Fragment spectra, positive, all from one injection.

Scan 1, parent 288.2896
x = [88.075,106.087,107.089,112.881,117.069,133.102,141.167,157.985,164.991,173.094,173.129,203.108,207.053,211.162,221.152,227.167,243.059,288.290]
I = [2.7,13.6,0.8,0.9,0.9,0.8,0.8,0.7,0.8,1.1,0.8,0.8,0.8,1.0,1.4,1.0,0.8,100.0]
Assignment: Composition C17H38NO2+; not identified further. (p = 0.98). Elutes at 5.4 min.
Ranked candidates for C17H34O2 [M+NH4]+: Methyl hexadecanoate, CCCCCCCCCCCCCCCC(=O)OC 0.30 | FA 17:0, CCCCCCCCCCCCCCCCC(=O)O 0.24 | something else 0.46
Assigned peaks: m/z 288.290 precursor | m/z 106.087 C4H12NO2+ | m/z 88.075 C4H10NO+

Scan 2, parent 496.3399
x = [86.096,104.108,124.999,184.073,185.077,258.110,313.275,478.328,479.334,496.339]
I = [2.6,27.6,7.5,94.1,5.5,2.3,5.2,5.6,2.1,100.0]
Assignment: LPC 16:0, C24H50NO7P, [M+H]+; lysophosphatidylcholine by its class-specific fragments. Elutes at 7.3 min.
Assigned peaks: m/z 496.339 precursor | m/z 478.328 C24H49NO6P+ (H2O lost) | m/z 184.073 C5H15NO4P+ | m/z 124.999 C2H6O4P+ | m/z 104.108 C5H14NO+

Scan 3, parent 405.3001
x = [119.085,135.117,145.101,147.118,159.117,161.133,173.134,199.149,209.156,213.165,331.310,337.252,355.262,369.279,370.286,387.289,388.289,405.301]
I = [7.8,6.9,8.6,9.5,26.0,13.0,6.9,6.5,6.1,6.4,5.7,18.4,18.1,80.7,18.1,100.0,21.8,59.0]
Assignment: Likely formula C25H40O4 ([M+H]+, ion C25H41O4+). Class: Steroids and steroid derivatives. (p = 0.96). Elutes at 6.1 min.
Assigned peaks: m/z 405.301 precursor | m/z 387.289 C25H39O3+ (H2O lost) | m/z 370.286 C25H38O2+• | m/z 369.279 C25H37O2+ (2 H2O lost) | m/z 355.262 C24H35O2+ (CH6O2 lost) | m/z 337.252 C24H33O+ (CH8O3 lost) | m/z 199.149 C15H19+ | m/z 161.133 C12H17+ | m/z 159.117 C12H15+ | m/z 145.101 C11H13+ | m/z 135.117 C10H15+ | m/z 119.085 C9H11+

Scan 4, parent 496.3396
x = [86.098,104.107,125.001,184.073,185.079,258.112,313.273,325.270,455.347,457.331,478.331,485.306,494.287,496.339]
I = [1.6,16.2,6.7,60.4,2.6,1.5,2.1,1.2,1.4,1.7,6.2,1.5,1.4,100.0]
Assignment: lysophosphatidylcholine; LPC 16:0; C24H50NO7P; [M+H]+. The spectrum gives chain length, not branching or attachment site. Elutes at 7.3 min.
Assigned peaks: m/z 496.339 precursor | m/z 184.073 C5H15NO4P+ | m/z 125.001 C2H6O4P+ | m/z 104.107 C5H14NO+

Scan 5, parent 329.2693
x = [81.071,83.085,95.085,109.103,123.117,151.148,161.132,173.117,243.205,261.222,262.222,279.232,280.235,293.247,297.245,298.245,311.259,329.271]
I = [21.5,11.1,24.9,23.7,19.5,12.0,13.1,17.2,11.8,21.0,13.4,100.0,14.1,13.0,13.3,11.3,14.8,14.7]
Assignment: Composition C19H37O4+; not identified further. (p = 0.98). Elutes at 7.1 min.
Assigned peaks: m/z 329.271 precursor | m/z 311.259 C19H35O3+ (H2O lost) | m/z 293.247 C19H33O2+ (2 H2O lost) | m/z 279.232 C18H31O2+ (CH6O2 lost) | m/z 261.222 C18H29O+ (CH8O3 lost) | m/z 173.117 C9H17O3+ | m/z 161.132 C12H17+ | m/z 151.148 C11H19+ | m/z 123.117 C9H15+ | m/z 95.085 C7H11+ | m/z 83.085 C6H11+ | m/z 81.071 C6H9+

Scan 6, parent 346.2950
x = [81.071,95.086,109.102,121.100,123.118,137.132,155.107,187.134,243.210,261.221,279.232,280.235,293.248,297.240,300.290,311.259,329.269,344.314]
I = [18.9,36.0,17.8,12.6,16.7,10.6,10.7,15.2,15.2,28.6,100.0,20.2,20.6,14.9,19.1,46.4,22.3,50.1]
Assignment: Likely formula C19H36O4 ([M+NH4]+, ion C19H40NO4+). (p = 0.98). Elutes at 7.1 min.
Assigned peaks: m/z 329.269 C19H37O4+ (NH3 lost) | m/z 300.290 C18H38NO2+ (CH2O2 lost) | m/z 293.248 C19H33O2+ (2 H2O + NH3 lost) | m/z 279.232 C18H31O2+ (CH9NO2 lost) | m/z 261.221 C18H29O+ (CH11NO3 lost) | m/z 243.210 C18H27+ | m/z 187.134 C10H19O3+ | m/z 155.107 C9H15O2+ | m/z 137.132 C10H17+ | m/z 123.118 C9H15+ | m/z 121.100 C9H13+ | m/z 109.102 C8H13+ | m/z 95.086 C7H11+ | m/z 81.071 C6H9+

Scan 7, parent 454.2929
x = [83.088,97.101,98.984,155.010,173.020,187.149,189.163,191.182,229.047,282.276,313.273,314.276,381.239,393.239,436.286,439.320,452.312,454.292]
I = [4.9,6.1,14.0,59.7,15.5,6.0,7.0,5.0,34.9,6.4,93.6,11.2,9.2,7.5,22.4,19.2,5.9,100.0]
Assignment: Fragments are those of a lysophosphatidylethanolamine. Mass fits LPE 16:0, C21H44NO7P, as [M+H]+. Elutes at 7.2 min.
Assigned peaks: m/z 454.292 precursor | m/z 393.239 C19H38O6P+ (C2H7NO lost) | m/z 381.239 C18H38O6P+ (C3H7NO lost) | m/z 313.273 C19H37O3+ | m/z 229.047 C6H14O7P+ | m/z 189.163 C14H21+ | m/z 187.149 C14H19+ | m/z 173.020 C3H10O6P+ | m/z 155.010 C3H8O5P+ | m/z 98.984 H4O4P+ | m/z 97.101 C7H13+

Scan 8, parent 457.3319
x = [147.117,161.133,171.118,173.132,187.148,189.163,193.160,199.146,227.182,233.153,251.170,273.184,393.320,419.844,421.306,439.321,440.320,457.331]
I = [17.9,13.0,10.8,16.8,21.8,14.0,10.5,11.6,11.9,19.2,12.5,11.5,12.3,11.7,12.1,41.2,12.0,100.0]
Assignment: Composition C29H45O4+; not identified further. (p = 0.96). Elutes at 5.4 min.
Assigned peaks: m/z 457.331 precursor | m/z 439.321 C29H43O3+ (H2O lost) | m/z 273.184 C18H25O2+ | m/z 233.153 C15H21O2+ | m/z 189.163 C14H21+ | m/z 187.148 C14H19+ | m/z 173.132 C13H17+ | m/z 161.133 C12H17+ | m/z 147.117 C11H15+

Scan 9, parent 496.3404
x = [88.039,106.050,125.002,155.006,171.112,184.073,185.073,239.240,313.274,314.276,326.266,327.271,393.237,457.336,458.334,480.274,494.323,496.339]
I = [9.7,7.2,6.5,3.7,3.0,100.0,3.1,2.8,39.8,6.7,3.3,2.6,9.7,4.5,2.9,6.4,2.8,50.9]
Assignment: Composition C24H51NO7P+; not identified further. Class: Glycerophospholipids. (p = 1.00). Elutes at 7.1 min.
Assigned peaks: m/z 496.339 precursor | m/z 313.274 C19H37O3+ | m/z 184.073 C5H15NO4P+ | m/z 106.050 C3H8NO3+ | m/z 88.039 C3H6NO2+

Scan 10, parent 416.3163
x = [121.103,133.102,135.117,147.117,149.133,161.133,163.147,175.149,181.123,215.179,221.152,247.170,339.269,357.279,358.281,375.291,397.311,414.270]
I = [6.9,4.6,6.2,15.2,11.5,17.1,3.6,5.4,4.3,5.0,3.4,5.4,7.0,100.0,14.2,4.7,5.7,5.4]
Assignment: Composition C26H42NO3+; not identified further. (p = 0.96). Elutes at 5.5 min.
Assigned peaks: m/z 357.279 C24H37O2+ (C2H5NO lost) | m/z 339.269 C24H35O+ (C2H7NO2 lost) | m/z 247.170 C16H23O2+ | m/z 215.179 C16H23+ | m/z 181.123 C11H17O2+ | m/z 161.133 C12H17+ | m/z 149.133 C11H17+ | m/z 147.117 C11H15+ | m/z 135.117 C10H15+ | m/z 133.102 C10H13+

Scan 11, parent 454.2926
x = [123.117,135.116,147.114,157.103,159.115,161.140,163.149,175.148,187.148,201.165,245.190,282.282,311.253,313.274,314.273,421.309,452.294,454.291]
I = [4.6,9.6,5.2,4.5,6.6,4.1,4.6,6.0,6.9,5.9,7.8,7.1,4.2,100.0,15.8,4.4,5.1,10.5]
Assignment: lysophosphatidylethanolamine; LPE 16:0; C21H44NO7P; [M+H]+. The spectrum gives chain length, not branching or attachment site. Elutes at 7.1 min.
Assigned peaks: m/z 454.291 precursor | m/z 313.274 C19H37O3+ | m/z 245.190 C17H25O+ | m/z 187.148 C14H19+ | m/z 175.148 C13H19+ | m/z 123.117 C9H15+

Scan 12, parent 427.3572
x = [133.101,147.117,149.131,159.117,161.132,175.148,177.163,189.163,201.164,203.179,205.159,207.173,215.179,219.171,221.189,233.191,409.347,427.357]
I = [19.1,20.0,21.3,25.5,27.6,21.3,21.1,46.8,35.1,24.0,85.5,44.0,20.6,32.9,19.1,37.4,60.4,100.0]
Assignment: Composition C29H47O2+; not identified further. (p = 1.00). Elutes at 7.3 min.
Assigned peaks: m/z 427.357 precursor | m/z 409.347 C29H45O+ (H2O lost) | m/z 221.189 C15H25O+ | m/z 215.179 C16H23+ | m/z 207.173 C14H23O+ | m/z 205.159 C14H21O+ | m/z 203.179 C15H23+ | m/z 201.164 C15H21+ | m/z 189.163 C14H21+ | m/z 177.163 C13H21+ | m/z 175.148 C13H19+ | m/z 161.132 C12H17+ | m/z 159.117 C12H15+ | m/z 149.131 C11H17+ | m/z 147.117 C11H15+ | m/z 133.101 C10H13+

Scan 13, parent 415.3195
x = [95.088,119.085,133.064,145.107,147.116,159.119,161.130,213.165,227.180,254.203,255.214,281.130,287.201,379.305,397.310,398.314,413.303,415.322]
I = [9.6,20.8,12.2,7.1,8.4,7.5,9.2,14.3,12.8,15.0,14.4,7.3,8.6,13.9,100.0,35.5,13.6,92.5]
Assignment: Composition C27H43O3+; not identified further. (p = 0.98). Elutes at 6.6 min.
Assigned peaks: m/z 415.322 precursor | m/z 397.310 C27H41O2+ (H2O lost) | m/z 287.201 C19H27O2+ | m/z 254.203 C19H26+• | m/z 227.180 C17H23+ | m/z 147.116 C11H15+ | m/z 133.064 C9H9O+ | m/z 119.085 C9H11+

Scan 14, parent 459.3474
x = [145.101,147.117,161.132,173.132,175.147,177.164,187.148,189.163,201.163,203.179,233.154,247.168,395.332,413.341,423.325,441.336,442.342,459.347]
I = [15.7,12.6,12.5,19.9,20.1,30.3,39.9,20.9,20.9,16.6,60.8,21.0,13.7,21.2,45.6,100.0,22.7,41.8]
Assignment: Likely formula C29H46O4 ([M+H]+, ion C29H47O4+). (p = 0.83). Elutes at 6.5 min.
Assigned peaks: m/z 459.347 precursor | m/z 441.336 C29H45O3+ (H2O lost) | m/z 423.325 C29H43O2+ (2 H2O lost) | m/z 413.341 C28H45O2+ (CH2O2 lost) | m/z 233.154 C15H21O2+ | m/z 203.179 C15H23+ | m/z 201.163 C15H21+ | m/z 189.163 C14H21+ | m/z 187.148 C14H19+ | m/z 177.164 C13H21+ | m/z 175.147 C13H19+ | m/z 173.132 C13H17+ | m/z 161.132 C12H17+ | m/z 147.117 C11H15+ | m/z 145.101 C11H13+

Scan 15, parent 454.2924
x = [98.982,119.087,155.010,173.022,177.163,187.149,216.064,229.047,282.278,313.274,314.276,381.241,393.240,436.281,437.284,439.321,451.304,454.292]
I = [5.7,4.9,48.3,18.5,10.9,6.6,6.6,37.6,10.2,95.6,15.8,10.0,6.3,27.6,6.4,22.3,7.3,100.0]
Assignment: LPE 16:0, C21H44NO7P, [M+H]+; lysophosphatidylethanolamine by its class-specific fragments. Elutes at 7.2 min.
Assigned peaks: m/z 454.292 precursor | m/z 436.281 C21H43NO6P+ (H2O lost) | m/z 393.240 C19H38O6P+ (C2H7NO lost) | m/z 381.241 C18H38O6P+ (C3H7NO lost) | m/z 313.274 C19H37O3+ | m/z 282.278 C18H36NO+ | m/z 229.047 C6H14O7P+ | m/z 187.149 C14H19+ | m/z 177.163 C13H21+ | m/z 173.022 C3H10O6P+ | m/z 155.010 C3H8O5P+

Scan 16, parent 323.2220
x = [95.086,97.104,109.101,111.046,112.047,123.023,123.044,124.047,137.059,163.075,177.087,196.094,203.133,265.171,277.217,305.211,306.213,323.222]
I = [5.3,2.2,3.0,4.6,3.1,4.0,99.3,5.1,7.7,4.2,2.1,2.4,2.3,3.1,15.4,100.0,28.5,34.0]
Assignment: Likely formula C19H30O4 ([M+H]+, ion C19H31O4+). (p = 0.95). Elutes at 6.3 min.
Ranked candidates for C19H30O4 [M+H]+: O=C(O)CCCCCCCCCCCCc1cc(O)cc(O)c1 (in silico) 0.17 | something else 0.83
Assigned peaks: m/z 323.222 precursor | m/z 305.211 C19H29O3+ (H2O lost) | m/z 163.075 C10H11O2+ | m/z 137.059 C8H9O2+ | m/z 123.044 C7H7O2+ | m/z 95.086 C7H11+

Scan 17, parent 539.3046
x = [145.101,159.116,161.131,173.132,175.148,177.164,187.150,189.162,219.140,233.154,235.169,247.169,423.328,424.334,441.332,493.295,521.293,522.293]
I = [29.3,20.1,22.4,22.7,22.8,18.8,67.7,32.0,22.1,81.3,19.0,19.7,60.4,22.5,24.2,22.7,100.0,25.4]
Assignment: Likely formula C29H46O7S ([M+H]+, ion C29H47O7S+). (p = 0.92). Elutes at 5.1 min.
Assigned peaks: m/z 521.293 C29H45O6S+ (H2O lost) | m/z 423.328 C26H47O2S+ | m/z 247.169 C16H23O2+ | m/z 235.169 C15H23O2+ | m/z 233.154 C15H21O2+ | m/z 219.140 C11H23O2S+ | m/z 177.164 C13H21+ | m/z 175.148 C13H19+ | m/z 173.132 C13H17+ | m/z 159.116 C12H15+ | m/z 145.101 C11H13+

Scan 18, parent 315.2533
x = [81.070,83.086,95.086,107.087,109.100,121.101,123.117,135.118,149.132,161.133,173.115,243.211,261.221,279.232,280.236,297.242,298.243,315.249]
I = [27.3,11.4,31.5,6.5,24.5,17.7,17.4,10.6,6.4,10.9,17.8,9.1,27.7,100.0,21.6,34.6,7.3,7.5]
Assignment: Composition C18H35O4+; not identified further. (p = 1.00). Elutes at 5.8 min.
Assigned peaks: m/z 315.249 precursor | m/z 297.242 C18H33O3+ (H2O lost) | m/z 279.232 C18H31O2+ (2 H2O lost) | m/z 261.221 C18H29O+ (3 H2O lost) | m/z 243.211 C18H27+ (H8O4 lost) | m/z 149.132 C11H17+ | m/z 135.118 C10H15+ | m/z 123.117 C9H15+ | m/z 121.101 C9H13+ | m/z 109.100 C8H13+ | m/z 95.086 C7H11+ | m/z 83.086 C6H11+ | m/z 81.070 C6H9+

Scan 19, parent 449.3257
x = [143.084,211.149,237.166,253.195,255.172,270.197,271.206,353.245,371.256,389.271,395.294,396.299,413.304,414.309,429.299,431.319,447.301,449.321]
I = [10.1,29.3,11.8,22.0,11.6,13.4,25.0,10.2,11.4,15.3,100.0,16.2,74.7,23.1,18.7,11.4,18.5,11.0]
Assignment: Composition C27H45O5+; not identified further. (p = 0.99). Elutes at 5.1 min.
Ranked candidates for C27H46O6 [M+H-H2O]+: CC(CCCC(C)C1C(O)CC2C3C(O)CC4CC(O)CCC4(C)C3CC(O)C21C)C(=O)O 0.10 | something else 0.90
Assigned peaks: m/z 449.321 precursor | m/z 413.304 C27H41O3+ (2 H2O lost) | m/z 395.294 C27H39O2+ (3 H2O lost) | m/z 371.256 C24H35O3+ (C3H10O2 lost) | m/z 271.206 C19H27O+ | m/z 270.197 C19H26O+•

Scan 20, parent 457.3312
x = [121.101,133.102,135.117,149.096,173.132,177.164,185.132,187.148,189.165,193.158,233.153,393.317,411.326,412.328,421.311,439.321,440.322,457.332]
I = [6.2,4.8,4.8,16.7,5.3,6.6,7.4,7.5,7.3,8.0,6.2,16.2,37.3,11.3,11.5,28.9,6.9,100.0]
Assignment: Composition C29H45O4+; not identified further. (p = 1.00). Elutes at 6.9 min.
Assigned peaks: m/z 457.332 precursor | m/z 439.321 C29H43O3+ (H2O lost) | m/z 421.311 C29H41O2+ (2 H2O lost) | m/z 411.326 C28H43O2+ (CH2O2 lost) | m/z 233.153 C15H21O2+ | m/z 193.158 C13H21O+ | m/z 187.148 C14H19+ | m/z 185.132 C14H17+ | m/z 177.164 C13H21+ | m/z 173.132 C13H17+ | m/z 149.096 C10H13O+ | m/z 135.117 C10H15+ | m/z 133.102 C10H13+ | m/z 121.101 C9H13+

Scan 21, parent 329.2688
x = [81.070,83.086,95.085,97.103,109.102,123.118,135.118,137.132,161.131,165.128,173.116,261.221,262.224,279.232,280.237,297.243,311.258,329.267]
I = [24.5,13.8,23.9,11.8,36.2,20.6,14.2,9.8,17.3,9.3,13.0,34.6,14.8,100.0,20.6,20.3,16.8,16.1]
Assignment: Composition C19H37O4+; not identified further. (p = 1.00). Elutes at 7.1 min.
Assigned peaks: m/z 329.267 precursor | m/z 311.258 C19H35O3+ (H2O lost) | m/z 297.243 C18H33O3+ (CH4O lost) | m/z 279.232 C18H31O2+ (CH6O2 lost) | m/z 261.221 C18H29O+ (CH8O3 lost) | m/z 173.116 C9H17O3+ | m/z 165.128 C11H17O+ | m/z 161.131 C12H17+ | m/z 137.132 C10H17+ | m/z 123.118 C9H15+ | m/z 109.102 C8H13+ | m/z 95.085 C7H11+ | m/z 83.086 C6H11+ | m/z 81.070 C6H9+

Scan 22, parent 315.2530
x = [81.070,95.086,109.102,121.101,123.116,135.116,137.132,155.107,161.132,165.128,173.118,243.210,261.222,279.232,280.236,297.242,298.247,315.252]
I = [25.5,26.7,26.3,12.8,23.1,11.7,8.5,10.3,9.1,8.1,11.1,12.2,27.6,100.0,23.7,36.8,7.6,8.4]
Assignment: Composition C18H35O4+; not identified further. (p = 1.00). Elutes at 5.8 min.
Assigned peaks: m/z 315.252 precursor | m/z 297.242 C18H33O3+ (H2O lost) | m/z 279.232 C18H31O2+ (2 H2O lost) | m/z 261.222 C18H29O+ (3 H2O lost) | m/z 243.210 C18H27+ (H8O4 lost) | m/z 165.128 C11H17O+ | m/z 161.132 C12H17+ | m/z 155.107 C9H15O2+ | m/z 137.132 C10H17+ | m/z 135.116 C10H15+ | m/z 123.116 C9H15+ | m/z 121.101 C9H13+ | m/z 109.102 C8H13+ | m/z 95.086 C7H11+ | m/z 81.070 C6H9+

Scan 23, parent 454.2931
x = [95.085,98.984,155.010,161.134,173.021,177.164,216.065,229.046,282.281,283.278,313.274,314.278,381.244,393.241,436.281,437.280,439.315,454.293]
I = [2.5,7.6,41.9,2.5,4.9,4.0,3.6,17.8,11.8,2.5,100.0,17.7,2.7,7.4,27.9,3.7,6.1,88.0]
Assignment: Lipid: LPE 16:0 (C21H44NO7P, [M+H]+). The spectrum gives chain length, not branching or attachment site. Elutes at 7.2 min.
Assigned peaks: m/z 454.293 precursor | m/z 436.281 C21H43NO6P+ (H2O lost) | m/z 313.274 C19H37O3+ | m/z 229.046 C6H14O7P+ | m/z 177.164 C13H21+ | m/z 173.021 C3H10O6P+ | m/z 155.010 C3H8O5P+ | m/z 98.984 H4O4P+

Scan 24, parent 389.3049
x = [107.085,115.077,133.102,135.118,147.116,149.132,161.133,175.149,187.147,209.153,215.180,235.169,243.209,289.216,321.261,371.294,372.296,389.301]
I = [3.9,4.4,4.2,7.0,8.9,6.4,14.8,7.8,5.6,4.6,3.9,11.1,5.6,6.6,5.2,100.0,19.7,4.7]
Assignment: Composition C25H41O3+; not identified further. (p = 1.00). Elutes at 6.9 min.
Ranked candidates for C25H42O4 [M+H-H2O]+: Methyl Deoxycholate, COC(=O)CCC(C)C1CCC2C3CCC4CC(O)CCC4(C)C3CC(O)C12C 0.23 | COC1CCC2(C)C(CCC3C2CC(O)C2(C)C(C(C)CCC(=O)O)CCC32)C1 0.03 | something else 0.74
Assigned peaks: m/z 389.301 precursor | m/z 371.294 C25H39O2+ (H2O lost) | m/z 289.216 C19H29O2+ | m/z 235.169 C15H23O2+ | m/z 209.153 C13H21O2+ | m/z 187.147 C14H19+ | m/z 161.133 C12H17+ | m/z 149.132 C11H17+ | m/z 147.116 C11H15+

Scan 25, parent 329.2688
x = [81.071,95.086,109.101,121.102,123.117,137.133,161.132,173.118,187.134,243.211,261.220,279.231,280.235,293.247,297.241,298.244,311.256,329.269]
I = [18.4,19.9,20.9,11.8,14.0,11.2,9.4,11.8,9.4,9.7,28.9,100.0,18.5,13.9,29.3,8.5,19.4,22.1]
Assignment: Composition C19H37O4+; not identified further. (p = 1.00). Elutes at 7.1 min.
Assigned peaks: m/z 329.269 precursor | m/z 293.247 C19H33O2+ (2 H2O lost) | m/z 279.231 C18H31O2+ (CH6O2 lost) | m/z 243.211 C18H27+ (CH10O4 lost) | m/z 173.118 C9H17O3+ | m/z 161.132 C12H17+ | m/z 137.133 C10H17+ | m/z 123.117 C9H15+ | m/z 121.102 C9H13+ | m/z 109.101 C8H13+ | m/z 95.086 C7H11+ | m/z 81.071 C6H9+

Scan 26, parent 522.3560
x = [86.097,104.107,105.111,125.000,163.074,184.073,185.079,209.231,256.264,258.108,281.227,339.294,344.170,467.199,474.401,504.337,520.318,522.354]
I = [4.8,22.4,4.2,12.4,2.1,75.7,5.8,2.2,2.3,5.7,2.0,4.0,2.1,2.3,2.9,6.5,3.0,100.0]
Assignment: lysophosphatidylcholine; LPC 18:1; C26H52NO7P; [M+H]+. The chain is known only by its carbons and double bonds. Elutes at 7.5 min.
Assigned peaks: m/z 522.354 precursor | m/z 184.073 C5H15NO4P+ | m/z 125.000 C2H6O4P+ | m/z 104.107 C5H14NO+ | m/z 86.097 C5H12N+

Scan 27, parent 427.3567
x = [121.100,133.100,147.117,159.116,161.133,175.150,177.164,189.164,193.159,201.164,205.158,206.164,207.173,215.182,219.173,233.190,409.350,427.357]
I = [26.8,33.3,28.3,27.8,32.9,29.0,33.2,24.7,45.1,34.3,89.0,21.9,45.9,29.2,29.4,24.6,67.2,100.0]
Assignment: Composition C29H47O2+; not identified further. (p = 1.00). Elutes at 7.3 min.
Assigned peaks: m/z 427.357 precursor | m/z 233.190 C16H25O+ | m/z 207.173 C14H23O+ | m/z 205.158 C14H21O+ | m/z 201.164 C15H21+ | m/z 193.159 C13H21O+ | m/z 189.164 C14H21+ | m/z 177.164 C13H21+ | m/z 161.133 C12H17+ | m/z 147.117 C11H15+

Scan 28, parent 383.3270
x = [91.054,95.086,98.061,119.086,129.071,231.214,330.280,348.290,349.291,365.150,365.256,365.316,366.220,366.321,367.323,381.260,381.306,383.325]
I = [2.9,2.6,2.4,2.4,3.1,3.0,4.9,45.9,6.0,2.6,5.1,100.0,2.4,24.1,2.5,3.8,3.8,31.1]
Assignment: Likely formula C22H42N2O3 ([M+H]+, ion C22H43N2O3+). (p = 0.93). Elutes at 4.9 min.
Assigned peaks: m/z 383.325 precursor | m/z 365.316 C22H41N2O2+ (H2O lost) | m/z 348.290 C22H38NO2+ (H2O + NH3 lost) | m/z 330.280 C22H36NO+ (2 H2O + NH3 lost)

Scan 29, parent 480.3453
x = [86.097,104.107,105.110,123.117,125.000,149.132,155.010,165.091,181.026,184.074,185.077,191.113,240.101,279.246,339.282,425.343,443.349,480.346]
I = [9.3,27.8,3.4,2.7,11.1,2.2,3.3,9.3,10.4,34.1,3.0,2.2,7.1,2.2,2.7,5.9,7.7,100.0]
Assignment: Likely formula C24H50NO6P ([M+H]+, ion C24H51NO6P+). (p = 0.92). Elutes at 7.6 min.
Assigned peaks: m/z 480.346 precursor | m/z 184.074 C5H15NO4P+ | m/z 181.026 C5H10O5P+ | m/z 165.091 C10H13O2+ | m/z 155.010 C3H8O5P+ | m/z 149.132 C11H17+ | m/z 125.000 C2H6O4P+ | m/z 123.117 C9H15+ | m/z 104.107 C5H14NO+

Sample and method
Sample origin: Mus musculus
Mass spectrometer: maXis
Study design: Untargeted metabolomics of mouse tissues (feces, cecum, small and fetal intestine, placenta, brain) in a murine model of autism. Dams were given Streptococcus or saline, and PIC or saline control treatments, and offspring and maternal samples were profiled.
Sample: material: cecum; treatment: saline control
Title: CalTech murine model autism study
Tags: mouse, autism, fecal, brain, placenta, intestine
